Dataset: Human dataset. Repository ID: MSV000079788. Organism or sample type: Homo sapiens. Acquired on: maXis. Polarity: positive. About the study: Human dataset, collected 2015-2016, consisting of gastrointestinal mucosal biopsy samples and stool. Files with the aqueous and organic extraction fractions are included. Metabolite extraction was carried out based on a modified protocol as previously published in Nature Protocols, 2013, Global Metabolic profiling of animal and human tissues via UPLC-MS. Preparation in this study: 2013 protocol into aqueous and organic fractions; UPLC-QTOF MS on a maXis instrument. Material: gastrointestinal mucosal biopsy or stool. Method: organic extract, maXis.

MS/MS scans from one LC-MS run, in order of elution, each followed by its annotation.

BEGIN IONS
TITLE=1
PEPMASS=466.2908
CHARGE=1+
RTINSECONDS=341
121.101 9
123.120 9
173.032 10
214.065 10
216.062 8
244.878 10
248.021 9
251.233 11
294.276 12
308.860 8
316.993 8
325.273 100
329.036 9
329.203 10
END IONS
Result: Ion formula C22H45NO7P+; adduct and structure open. Likely class: Glycerophospholipids.

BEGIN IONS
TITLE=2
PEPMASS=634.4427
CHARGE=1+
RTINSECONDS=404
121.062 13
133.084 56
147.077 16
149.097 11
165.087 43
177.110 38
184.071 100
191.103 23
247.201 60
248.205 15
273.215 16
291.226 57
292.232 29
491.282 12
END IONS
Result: PC 25:1, C33H64NO8P, [M+H]+; phosphatidylcholine by its class-specific fragments. Sum composition; the individual chains are not resolved.

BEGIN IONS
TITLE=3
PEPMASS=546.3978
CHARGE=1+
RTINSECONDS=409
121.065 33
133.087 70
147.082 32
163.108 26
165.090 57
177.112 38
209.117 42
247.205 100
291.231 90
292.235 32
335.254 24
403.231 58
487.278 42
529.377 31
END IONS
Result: Ion formula C29H56NO8+; adduct and structure open.

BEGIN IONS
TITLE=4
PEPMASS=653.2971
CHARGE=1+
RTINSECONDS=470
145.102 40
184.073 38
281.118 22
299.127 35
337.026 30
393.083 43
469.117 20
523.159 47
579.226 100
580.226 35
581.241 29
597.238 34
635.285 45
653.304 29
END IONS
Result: Assigned ions: 635.285 C34H40FN4O7+, 597.238 C30H34FN4O8+, 579.226 C30H32FN4O7+, 523.159 C26H24FN4O7+, 184.073 C4H11FN3O4+, 145.102 C8H14FO+. Best formula C34H41FN4O8 as [M+H]+; not identified further.

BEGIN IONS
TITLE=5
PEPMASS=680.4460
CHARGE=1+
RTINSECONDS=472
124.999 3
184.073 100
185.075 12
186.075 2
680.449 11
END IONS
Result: Ion formula C34H67NO10P+; adduct and structure open. Likely class: Glycerophospholipids.

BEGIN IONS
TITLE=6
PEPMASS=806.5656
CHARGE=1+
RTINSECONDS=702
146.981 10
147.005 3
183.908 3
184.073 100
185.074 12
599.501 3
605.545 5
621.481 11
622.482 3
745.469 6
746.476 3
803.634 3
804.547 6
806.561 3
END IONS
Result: C46H81NO8P+; most likely C46H80NO8P as [M+H]+. No structure assigned. Likely class: Glycerophospholipids.
